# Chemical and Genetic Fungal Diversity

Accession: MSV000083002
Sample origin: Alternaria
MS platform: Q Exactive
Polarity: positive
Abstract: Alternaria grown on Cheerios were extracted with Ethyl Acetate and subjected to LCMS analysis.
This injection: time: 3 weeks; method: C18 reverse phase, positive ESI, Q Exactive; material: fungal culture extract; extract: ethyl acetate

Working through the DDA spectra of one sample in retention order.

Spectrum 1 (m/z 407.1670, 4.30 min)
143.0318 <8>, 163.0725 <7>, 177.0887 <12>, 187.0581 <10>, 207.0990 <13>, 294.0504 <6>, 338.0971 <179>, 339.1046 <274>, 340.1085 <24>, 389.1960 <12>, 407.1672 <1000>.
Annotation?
Ion C19H28NaO8+, likely [M+Na]+ of C19H28O8; structure open.
Peak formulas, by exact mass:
m/z 177.0887 C9H14NaO2+
m/z 207.0990 C10H16NaO3+
m/z 338.0971 C14H19NaO8+•
m/z 339.1046 C14H20NaO8+ (C5H8 lost)
m/z 407.1672 C19H28NaO8+ (precursor)

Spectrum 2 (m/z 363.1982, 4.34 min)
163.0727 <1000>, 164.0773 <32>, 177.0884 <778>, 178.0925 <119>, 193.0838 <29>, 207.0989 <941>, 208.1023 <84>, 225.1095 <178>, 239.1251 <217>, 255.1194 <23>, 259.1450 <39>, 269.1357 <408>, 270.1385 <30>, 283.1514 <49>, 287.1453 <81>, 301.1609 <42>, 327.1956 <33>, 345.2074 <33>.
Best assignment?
Ion C13H27N6O6+, likely [M+H]+ of C13H26N6O6; structure open. Class: Organonitrogen compounds.
Chance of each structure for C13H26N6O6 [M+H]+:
COCN(CO)c1nc(N(CO)COC)nc(N(COC)COC)n1, p=46%
COCN(COC)c1nc(N(CO)CO)nc(N(COC)COC)n1, p=23%
none of these, p=31%
Peak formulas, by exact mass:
m/z 163.0727 C6H7N6+
m/z 177.0884 C7H9N6+
m/z 269.1357 C10H17N6O3+ (C3H10O3 lost)
m/z 283.1514 C11H19N6O3+ (C2H8O3 lost)
m/z 287.1453 C10H19N6O4+ (C3H8O2 lost)
m/z 301.1609 C11H21N6O4+ (C2H6O2 lost)

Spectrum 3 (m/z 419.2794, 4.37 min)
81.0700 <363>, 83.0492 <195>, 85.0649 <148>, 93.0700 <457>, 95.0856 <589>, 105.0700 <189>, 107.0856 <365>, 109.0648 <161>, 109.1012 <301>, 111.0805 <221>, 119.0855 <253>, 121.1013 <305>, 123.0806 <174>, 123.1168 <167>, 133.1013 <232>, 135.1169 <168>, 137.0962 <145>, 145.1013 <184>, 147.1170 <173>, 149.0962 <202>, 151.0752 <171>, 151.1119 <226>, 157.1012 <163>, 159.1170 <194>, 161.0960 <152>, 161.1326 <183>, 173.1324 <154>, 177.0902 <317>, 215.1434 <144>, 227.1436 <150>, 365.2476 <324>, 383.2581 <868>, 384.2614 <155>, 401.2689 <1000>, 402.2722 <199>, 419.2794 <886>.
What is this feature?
Ion C25H39O5+, likely [M+H]+ of C25H38O5; structure open.
Peak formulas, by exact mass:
m/z 81.0700 C6H9+
m/z 83.0492 C5H7O+
m/z 85.0649 C5H9O+
m/z 93.0700 C7H9+
m/z 95.0856 C7H11+
m/z 105.0700 C8H9+
m/z 107.0856 C8H11+
m/z 109.0648 C7H9O+
m/z 109.1012 C8H13+
m/z 111.0805 C7H11O+
m/z 119.0855 C9H11+
m/z 121.1013 C9H13+
m/z 123.0806 C8H11O+
m/z 123.1168 C9H15+
m/z 133.1013 C10H13+
m/z 135.1169 C10H15+
m/z 137.0962 C9H13O+
m/z 145.1013 C11H13+
m/z 147.1170 C11H15+
m/z 149.0962 C10H13O+
m/z 151.0752 C9H11O2+
m/z 151.1119 C10H15O+
m/z 157.1012 C12H13+
m/z 159.1170 C12H15+
m/z 161.0960 C11H13O+
m/z 161.1326 C12H17+
m/z 173.1324 C13H17+
m/z 177.0902 C11H13O2+
m/z 215.1434 C15H19O+
m/z 227.1436 C16H19O+
m/z 365.2476 C25H33O2+ (3 H2O lost)
m/z 383.2581 C25H35O3+ (2 H2O lost)
m/z 401.2689 C25H37O4+ (H2O lost)
m/z 419.2794 C25H39O5+ (precursor)

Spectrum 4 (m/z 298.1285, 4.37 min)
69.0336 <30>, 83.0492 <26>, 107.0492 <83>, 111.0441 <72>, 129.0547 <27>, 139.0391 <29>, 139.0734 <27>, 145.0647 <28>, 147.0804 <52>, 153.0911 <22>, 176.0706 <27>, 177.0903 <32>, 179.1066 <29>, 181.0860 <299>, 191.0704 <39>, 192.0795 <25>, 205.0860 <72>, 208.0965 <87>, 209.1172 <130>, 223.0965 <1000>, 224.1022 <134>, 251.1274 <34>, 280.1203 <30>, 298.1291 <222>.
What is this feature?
Best ion formula, uncertain: C14H20NO6+.
Peak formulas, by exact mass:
m/z 107.0492 C7H7O+
m/z 111.0441 C6H7O2+
m/z 147.0804 C10H11O+
m/z 181.0860 C10H13O3+
m/z 205.0860 C12H13O3+ (C2H7NO3 lost)
m/z 208.0965 C11H14NO3+ (C3H6O3 lost)
m/z 209.1172 C12H17O3+ (C2H3NO3 lost)
m/z 223.0965 C12H15O4+ (C2H5NO2 lost)
m/z 298.1291 C14H20NO6+ (precursor)

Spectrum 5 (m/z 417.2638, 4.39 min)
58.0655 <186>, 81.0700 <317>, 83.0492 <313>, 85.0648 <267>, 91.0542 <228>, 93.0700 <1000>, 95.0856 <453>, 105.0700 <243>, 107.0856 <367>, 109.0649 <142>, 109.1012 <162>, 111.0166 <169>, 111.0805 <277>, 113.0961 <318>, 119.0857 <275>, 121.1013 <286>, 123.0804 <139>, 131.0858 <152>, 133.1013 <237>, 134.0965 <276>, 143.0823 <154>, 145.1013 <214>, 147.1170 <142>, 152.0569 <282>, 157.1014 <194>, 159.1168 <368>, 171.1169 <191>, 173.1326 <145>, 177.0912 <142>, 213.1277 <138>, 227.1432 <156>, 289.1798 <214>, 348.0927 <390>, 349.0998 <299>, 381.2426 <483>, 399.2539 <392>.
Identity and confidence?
The ion is C25H37O5+.
Peak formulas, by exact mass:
m/z 81.0700 C6H9+
m/z 83.0492 C5H7O+
m/z 85.0648 C5H9O+
m/z 91.0542 C7H7+
m/z 93.0700 C7H9+
m/z 95.0856 C7H11+
m/z 105.0700 C8H9+
m/z 107.0856 C8H11+
m/z 109.0649 C7H9O+
m/z 109.1012 C8H13+
m/z 111.0805 C7H11O+
m/z 113.0961 C7H13O+
m/z 119.0857 C9H11+
m/z 121.1013 C9H13+
m/z 123.0804 C8H11O+
m/z 131.0858 C10H11+
m/z 133.1013 C10H13+
m/z 145.1013 C11H13+
m/z 147.1170 C11H15+
m/z 157.1014 C12H13+
m/z 159.1168 C12H15+
m/z 171.1169 C13H15+
m/z 173.1326 C13H17+
m/z 177.0912 C11H13O2+
m/z 213.1277 C15H17O+
m/z 227.1432 C16H19O+
m/z 289.1798 C18H25O3+
m/z 381.2426 C25H33O3+ (2 H2O lost)
m/z 399.2539 C25H35O4+ (H2O lost)

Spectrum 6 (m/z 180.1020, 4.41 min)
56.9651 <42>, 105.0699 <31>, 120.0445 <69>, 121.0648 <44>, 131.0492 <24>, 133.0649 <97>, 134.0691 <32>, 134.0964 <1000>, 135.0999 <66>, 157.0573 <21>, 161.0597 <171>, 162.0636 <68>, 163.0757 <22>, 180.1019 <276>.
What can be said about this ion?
The ion is C10H14NO2+. Class: Carboxylic acids and derivatives. Possibly formed in the source.
Peak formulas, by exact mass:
m/z 120.0445 C7H6NO+ (C3H8O lost)
m/z 121.0648 C8H9O+ (C2H5NO lost)
m/z 133.0649 C9H9O+ (CH5NO lost)
m/z 134.0964 C9H12N+ (CH2O2 lost)
m/z 180.1019 C10H14NO2+ (precursor)

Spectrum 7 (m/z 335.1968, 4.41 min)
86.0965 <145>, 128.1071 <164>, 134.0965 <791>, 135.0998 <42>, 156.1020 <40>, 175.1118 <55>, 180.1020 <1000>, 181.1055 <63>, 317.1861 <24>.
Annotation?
The ion is C18H27N2O4+. Class: Carboxylic acids and derivatives.
Peak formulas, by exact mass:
m/z 86.0965 C5H12N+
m/z 128.1071 C7H14NO+
m/z 134.0965 C9H12N+
m/z 156.1020 C8H14NO2+
m/z 175.1118 C12H15O+
m/z 180.1020 C10H14NO2+

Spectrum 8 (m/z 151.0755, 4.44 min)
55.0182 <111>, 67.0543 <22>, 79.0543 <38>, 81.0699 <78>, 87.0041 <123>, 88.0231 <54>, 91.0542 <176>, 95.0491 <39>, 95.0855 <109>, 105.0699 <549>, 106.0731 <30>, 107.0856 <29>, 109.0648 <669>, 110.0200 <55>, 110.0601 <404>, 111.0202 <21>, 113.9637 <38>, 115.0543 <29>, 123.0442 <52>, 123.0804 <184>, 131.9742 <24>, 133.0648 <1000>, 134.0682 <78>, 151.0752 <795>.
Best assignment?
The ion is C9H11O2+.
Peak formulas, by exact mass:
m/z 55.0182 C3H3O+ (C6H8O lost)
m/z 81.0699 C6H9+ (C3H2O2 lost)
m/z 91.0542 C7H7+ (C2H4O2 lost)
m/z 95.0855 C7H11+ (C2O2 lost)
m/z 105.0699 C8H9+ (CH2O2 lost)
m/z 109.0648 C7H9O+ (C2H2O lost)
m/z 123.0442 C7H7O2+ (C2H4 lost)
m/z 123.0804 C8H11O+ (CO lost)
m/z 133.0648 C9H9O+ (H2O lost)
m/z 151.0752 C9H11O2+ (precursor)

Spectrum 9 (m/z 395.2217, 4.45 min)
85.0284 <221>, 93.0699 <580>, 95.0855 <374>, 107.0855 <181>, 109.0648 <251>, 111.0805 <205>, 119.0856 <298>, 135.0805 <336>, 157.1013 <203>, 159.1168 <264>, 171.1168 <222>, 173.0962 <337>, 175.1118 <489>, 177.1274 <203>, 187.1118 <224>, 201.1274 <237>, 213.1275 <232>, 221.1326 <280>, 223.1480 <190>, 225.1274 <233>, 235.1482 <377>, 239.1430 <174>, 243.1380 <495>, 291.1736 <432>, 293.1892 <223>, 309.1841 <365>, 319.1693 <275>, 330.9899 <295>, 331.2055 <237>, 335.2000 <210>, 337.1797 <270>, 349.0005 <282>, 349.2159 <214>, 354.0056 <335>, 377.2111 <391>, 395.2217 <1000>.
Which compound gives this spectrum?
The ion is C25H31O4+.
Peak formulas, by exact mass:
m/z 85.0284 C4H5O2+
m/z 93.0699 C7H9+
m/z 95.0855 C7H11+
m/z 107.0855 C8H11+
m/z 109.0648 C7H9O+
m/z 111.0805 C7H11O+
m/z 119.0856 C9H11+
m/z 135.0805 C9H11O+
m/z 157.1013 C12H13+
m/z 159.1168 C12H15+
m/z 171.1168 C13H15+
m/z 173.0962 C12H13O+
m/z 175.1118 C12H15O+
m/z 177.1274 C12H17O+
m/z 187.1118 C13H15O+
m/z 201.1274 C14H17O+
m/z 213.1275 C15H17O+
m/z 221.1326 C17H17+
m/z 223.1480 C17H19+
m/z 225.1274 C16H17O+
m/z 235.1482 C18H19+
m/z 239.1430 C17H19O+
m/z 243.1380 C16H19O2+
m/z 291.1736 C21H23O+
m/z 293.1892 C21H25O+
m/z 309.1841 C21H25O2+ (C4H6O2 lost)
m/z 319.1693 C22H23O2+ (C3H8O2 lost)
m/z 331.2055 C24H27O+ (CH2O2 + H2O lost)
m/z 335.2000 C23H27O2+ (C2H4O2 lost)
m/z 337.1797 C22H25O3+ (C3H6O lost)
m/z 349.2159 C24H29O2+ (CH2O2 lost)
m/z 377.2111 C25H29O3+ (H2O lost)
m/z 395.2217 C25H31O4+ (precursor)

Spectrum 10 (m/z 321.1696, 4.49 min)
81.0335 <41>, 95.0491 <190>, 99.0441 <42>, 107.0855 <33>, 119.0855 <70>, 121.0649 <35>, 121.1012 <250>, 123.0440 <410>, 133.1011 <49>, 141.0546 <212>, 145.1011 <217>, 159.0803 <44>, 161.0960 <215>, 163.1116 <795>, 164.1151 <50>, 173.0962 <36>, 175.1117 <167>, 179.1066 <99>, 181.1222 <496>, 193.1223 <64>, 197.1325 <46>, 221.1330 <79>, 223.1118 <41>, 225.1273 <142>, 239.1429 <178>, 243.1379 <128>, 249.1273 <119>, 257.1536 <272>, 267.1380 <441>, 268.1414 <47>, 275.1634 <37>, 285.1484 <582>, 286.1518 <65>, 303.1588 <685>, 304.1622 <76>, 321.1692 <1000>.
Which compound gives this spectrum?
Ion C18H25O5+, likely [M+H]+ of C18H24O5; structure open.
Chance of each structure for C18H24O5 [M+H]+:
CC12CCC3C(CCC4(O)C(O)C(=O)C=CC34O)C1CCC2=O, p=4%
Tricycloalternarene L, CC(CCC(=O)O)C1=CCC2(C)OC3=C(CC12)C(=O)CCC3O, p=3%
Tricycloalternarene a, CC(CCC(=O)O)C1=CCC2(C)OC3=C(CC12)C(=O)C(O)CC3, p=3%
none of these, p=90%
Peak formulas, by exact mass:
m/z 81.0335 C5H5O+
m/z 95.0491 C6H7O+
m/z 99.0441 C5H7O2+
m/z 107.0855 C8H11+
m/z 119.0855 C9H11+
m/z 121.0649 C8H9O+
m/z 121.1012 C9H13+
m/z 123.0440 C7H7O2+
m/z 133.1011 C10H13+
m/z 141.0546 C7H9O3+
m/z 145.1011 C11H13+
m/z 159.0803 C11H11O+
m/z 161.0960 C11H13O+
m/z 163.1116 C11H15O+
m/z 173.0962 C12H13O+
m/z 175.1117 C12H15O+
m/z 179.1066 C11H15O2+
m/z 181.1222 C11H17O2+
m/z 193.1223 C12H17O2+
m/z 197.1325 C15H17+
m/z 221.1330 C17H17+
m/z 223.1118 C16H15O+ (C2H10O4 lost)
m/z 225.1273 C16H17O+ (C2H8O4 lost)
m/z 239.1429 C17H19O+ (CH6O4 lost)
m/z 243.1379 C16H19O2+ (C2H6O3 lost)
m/z 249.1273 C18H17O+ (H8O4 lost)
m/z 257.1536 C17H21O2+ (CH2O2 + H2O lost)
m/z 267.1380 C18H19O2+ (3 H2O lost)
m/z 275.1634 C17H23O3+ (CH2O2 lost)
m/z 285.1484 C18H21O3+ (2 H2O lost)
m/z 303.1588 C18H23O4+ (H2O lost)
m/z 321.1692 C18H25O5+ (precursor)

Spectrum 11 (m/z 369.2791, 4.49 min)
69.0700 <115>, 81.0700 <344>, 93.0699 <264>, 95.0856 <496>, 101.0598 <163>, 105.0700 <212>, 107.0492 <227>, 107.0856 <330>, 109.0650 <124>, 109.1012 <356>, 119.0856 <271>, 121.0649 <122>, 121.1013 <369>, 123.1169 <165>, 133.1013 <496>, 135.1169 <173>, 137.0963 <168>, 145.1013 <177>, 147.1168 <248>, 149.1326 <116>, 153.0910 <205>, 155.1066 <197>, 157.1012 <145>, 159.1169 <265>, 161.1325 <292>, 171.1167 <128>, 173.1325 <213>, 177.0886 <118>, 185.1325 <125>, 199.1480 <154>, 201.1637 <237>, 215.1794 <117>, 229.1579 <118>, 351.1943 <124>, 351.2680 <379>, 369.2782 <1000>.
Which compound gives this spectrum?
The ion is C25H37O2+.
Peak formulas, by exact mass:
m/z 69.0700 C5H9+
m/z 81.0700 C6H9+
m/z 93.0699 C7H9+
m/z 95.0856 C7H11+
m/z 101.0598 C5H9O2+
m/z 105.0700 C8H9+
m/z 107.0492 C7H7O+
m/z 107.0856 C8H11+
m/z 109.0650 C7H9O+
m/z 109.1012 C8H13+
m/z 119.0856 C9H11+
m/z 121.0649 C8H9O+
m/z 121.1013 C9H13+
m/z 123.1169 C9H15+
m/z 133.1013 C10H13+
m/z 135.1169 C10H15+
m/z 137.0963 C9H13O+
m/z 145.1013 C11H13+
m/z 147.1168 C11H15+
m/z 149.1326 C11H17+
m/z 153.0910 C9H13O2+
m/z 155.1066 C9H15O2+
m/z 157.1012 C12H13+
m/z 159.1169 C12H15+
m/z 161.1325 C12H17+
m/z 171.1167 C13H15+
m/z 173.1325 C13H17+
m/z 185.1325 C14H17+
m/z 199.1480 C15H19+
m/z 201.1637 C15H21+
m/z 215.1794 C16H23+
m/z 229.1579 C16H21O+
m/z 351.2680 C25H35O+ (H2O lost)
m/z 369.2782 C25H37O2+ (precursor)

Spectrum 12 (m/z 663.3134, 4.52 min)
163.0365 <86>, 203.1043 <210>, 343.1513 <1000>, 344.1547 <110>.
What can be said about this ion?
The ion is C36H48NaO10+.
Peak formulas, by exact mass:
m/z 163.0365 C7H8NaO3+
m/z 203.1043 C11H16NaO2+
m/z 343.1513 C18H24NaO5+

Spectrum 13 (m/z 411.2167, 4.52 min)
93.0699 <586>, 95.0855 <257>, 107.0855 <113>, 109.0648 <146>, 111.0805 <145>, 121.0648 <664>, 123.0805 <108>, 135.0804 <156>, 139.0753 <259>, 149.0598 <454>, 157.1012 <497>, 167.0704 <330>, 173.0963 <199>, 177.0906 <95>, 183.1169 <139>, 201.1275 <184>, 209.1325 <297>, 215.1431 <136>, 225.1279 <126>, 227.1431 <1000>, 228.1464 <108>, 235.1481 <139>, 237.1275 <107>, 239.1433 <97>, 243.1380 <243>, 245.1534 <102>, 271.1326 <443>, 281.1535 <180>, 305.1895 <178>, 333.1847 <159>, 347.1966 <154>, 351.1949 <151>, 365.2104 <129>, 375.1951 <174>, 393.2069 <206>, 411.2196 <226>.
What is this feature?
The ion is C25H31O5+.
Peak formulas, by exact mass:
m/z 93.0699 C7H9+
m/z 95.0855 C7H11+
m/z 107.0855 C8H11+
m/z 109.0648 C7H9O+
m/z 111.0805 C7H11O+
m/z 121.0648 C8H9O+
m/z 123.0805 C8H11O+
m/z 135.0804 C9H11O+
m/z 139.0753 C8H11O2+
m/z 149.0598 C9H9O2+
m/z 157.1012 C12H13+
m/z 167.0704 C9H11O3+
m/z 173.0963 C12H13O+
m/z 177.0906 C11H13O2+
m/z 183.1169 C14H15+
m/z 201.1275 C14H17O+
m/z 209.1325 C16H17+
m/z 215.1431 C15H19O+
m/z 225.1279 C16H17O+
m/z 227.1431 C16H19O+
m/z 235.1481 C18H19+
m/z 237.1275 C17H17O+
m/z 239.1433 C17H19O+
m/z 243.1380 C16H19O2+
m/z 245.1534 C16H21O2+
m/z 271.1326 C17H19O3+
m/z 281.1535 C19H21O2+
m/z 305.1895 C22H25O+
m/z 333.1847 C23H25O2+ (C2H6O3 lost)
m/z 351.1949 C23H27O3+ (C2H4O2 lost)
m/z 365.2104 C24H29O3+ (CH2O2 lost)
m/z 375.1951 C25H27O3+ (2 H2O lost)
m/z 393.2069 C25H29O4+ (H2O lost)
m/z 411.2196 C25H31O5+ (precursor)

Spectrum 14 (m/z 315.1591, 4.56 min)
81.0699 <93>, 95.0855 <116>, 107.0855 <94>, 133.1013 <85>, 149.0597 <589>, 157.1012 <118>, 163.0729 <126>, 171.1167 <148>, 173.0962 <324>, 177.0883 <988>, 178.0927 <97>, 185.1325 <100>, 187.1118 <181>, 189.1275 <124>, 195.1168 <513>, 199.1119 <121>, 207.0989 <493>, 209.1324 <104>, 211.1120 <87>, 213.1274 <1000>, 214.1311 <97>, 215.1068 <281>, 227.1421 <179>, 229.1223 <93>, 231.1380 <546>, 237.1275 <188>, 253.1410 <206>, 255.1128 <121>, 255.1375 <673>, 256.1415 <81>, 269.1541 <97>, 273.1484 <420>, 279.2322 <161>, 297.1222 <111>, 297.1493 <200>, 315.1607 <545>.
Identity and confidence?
The ion is C19H23O4+.
Peak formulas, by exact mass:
m/z 81.0699 C6H9+
m/z 95.0855 C7H11+
m/z 107.0855 C8H11+
m/z 133.1013 C10H13+
m/z 149.0597 C9H9O2+
m/z 157.1012 C12H13+
m/z 171.1167 C13H15+
m/z 173.0962 C12H13O+
m/z 185.1325 C14H17+
m/z 187.1118 C13H15O+
m/z 189.1275 C13H17O+
m/z 195.1168 C15H15+
m/z 199.1119 C14H15O+
m/z 209.1324 C16H17+
m/z 211.1120 C15H15O+
m/z 213.1274 C15H17O+
m/z 215.1068 C14H15O2+
m/z 229.1223 C15H17O2+ (C4H6O2 lost)
m/z 231.1380 C15H19O2+ (C4H4O2 lost)
m/z 237.1275 C17H17O+ (C2H6O3 lost)
m/z 255.1375 C17H19O2+ (C2H4O2 lost)
m/z 269.1541 C18H21O2+ (CH2O2 lost)
m/z 273.1484 C17H21O3+ (C2H2O lost)
m/z 297.1493 C19H21O3+ (H2O lost)
m/z 315.1607 C19H23O4+ (precursor)

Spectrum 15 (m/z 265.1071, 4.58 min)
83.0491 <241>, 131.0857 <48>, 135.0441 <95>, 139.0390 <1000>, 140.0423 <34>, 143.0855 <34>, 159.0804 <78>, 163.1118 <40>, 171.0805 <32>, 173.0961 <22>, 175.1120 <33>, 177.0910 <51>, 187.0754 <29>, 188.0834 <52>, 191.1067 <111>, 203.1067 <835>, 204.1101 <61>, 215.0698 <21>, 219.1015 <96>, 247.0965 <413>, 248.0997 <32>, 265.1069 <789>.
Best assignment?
The ion is C14H17O5+.
Peak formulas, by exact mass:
m/z 83.0491 C5H7O+
m/z 131.0857 C10H11+
m/z 135.0441 C8H7O2+
m/z 139.0390 C7H7O3+
m/z 159.0804 C11H11O+
m/z 177.0910 C11H13O2+ (C3H4O3 lost)
m/z 191.1067 C12H15O2+ (C2H2O3 lost)
m/z 203.1067 C13H15O2+ (CH2O3 lost)
m/z 219.1015 C13H15O3+ (CH2O2 lost)
m/z 247.0965 C14H15O4+ (H2O lost)
m/z 265.1069 C14H17O5+ (precursor)

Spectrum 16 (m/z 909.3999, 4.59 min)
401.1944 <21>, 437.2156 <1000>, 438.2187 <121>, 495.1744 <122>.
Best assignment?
Unknown.

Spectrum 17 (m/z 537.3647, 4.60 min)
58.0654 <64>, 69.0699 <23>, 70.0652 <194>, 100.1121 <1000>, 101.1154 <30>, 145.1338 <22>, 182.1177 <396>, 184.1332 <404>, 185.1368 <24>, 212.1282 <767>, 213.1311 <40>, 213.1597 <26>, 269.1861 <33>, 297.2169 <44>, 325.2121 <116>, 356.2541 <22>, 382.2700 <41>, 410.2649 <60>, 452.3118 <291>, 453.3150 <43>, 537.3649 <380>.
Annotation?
Ion C28H49N4O6+, likely [M+H]+ of C28H48N4O6; structure open. Class: Peptidomimetics.
Peak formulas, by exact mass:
m/z 58.0654 C3H8N+
m/z 70.0652 C4H8N+
m/z 100.1121 C6H14N+
m/z 182.1177 C10H16NO2+
m/z 184.1332 C10H18NO2+
m/z 212.1282 C11H18NO3+
m/z 297.2169 C16H29N2O3+
m/z 325.2121 C17H29N2O4+
m/z 382.2700 C20H36N3O4+
m/z 410.2649 C21H36N3O5+
m/z 452.3118 C24H42N3O5+ (C4H7NO lost)
m/z 537.3649 C28H49N4O6+ (precursor)

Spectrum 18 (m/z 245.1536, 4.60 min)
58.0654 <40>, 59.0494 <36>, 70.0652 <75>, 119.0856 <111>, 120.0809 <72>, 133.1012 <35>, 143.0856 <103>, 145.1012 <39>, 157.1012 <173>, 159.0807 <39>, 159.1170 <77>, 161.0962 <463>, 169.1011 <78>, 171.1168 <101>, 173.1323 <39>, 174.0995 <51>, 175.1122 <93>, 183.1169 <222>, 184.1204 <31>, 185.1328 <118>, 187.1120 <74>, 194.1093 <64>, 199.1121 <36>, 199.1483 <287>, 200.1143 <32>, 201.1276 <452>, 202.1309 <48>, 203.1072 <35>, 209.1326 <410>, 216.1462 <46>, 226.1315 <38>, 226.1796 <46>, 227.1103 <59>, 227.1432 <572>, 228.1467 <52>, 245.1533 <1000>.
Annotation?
Formula only (level 4): ion C16H21O2+; adduct uncertain.
Peak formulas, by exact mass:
m/z 59.0494 C3H7O+
m/z 119.0856 C9H11+
m/z 133.1012 C10H13+
m/z 143.0856 C11H11+
m/z 145.1012 C11H13+
m/z 157.1012 C12H13+ (C4H8O2 lost)
m/z 159.0807 C11H11O+ (C5H10O lost)
m/z 159.1170 C12H15+ (C4H6O2 lost)
m/z 161.0962 C11H13O+ (C5H8O lost)
m/z 169.1011 C13H13+ (C3H8O2 lost)
m/z 171.1168 C13H15+ (C3H6O2 lost)
m/z 173.1323 C13H17+ (C3H4O2 lost)
m/z 175.1122 C12H15O+ (C4H6O lost)
m/z 183.1169 C14H15+ (C2H6O2 lost)
m/z 185.1328 C14H17+ (C2H4O2 lost)
m/z 187.1120 C13H15O+ (C3H6O lost)
m/z 194.1093 C15H14+•
m/z 199.1121 C14H15O+ (C2H6O lost)
m/z 199.1483 C15H19+ (CH2O2 lost)
m/z 201.1276 C14H17O+ (C2H4O lost)
m/z 203.1072 C13H15O2+ (C3H6 lost)
m/z 209.1326 C16H17+ (2 H2O lost)
m/z 227.1432 C16H19O+ (H2O lost)
m/z 245.1533 C16H21O2+ (precursor)
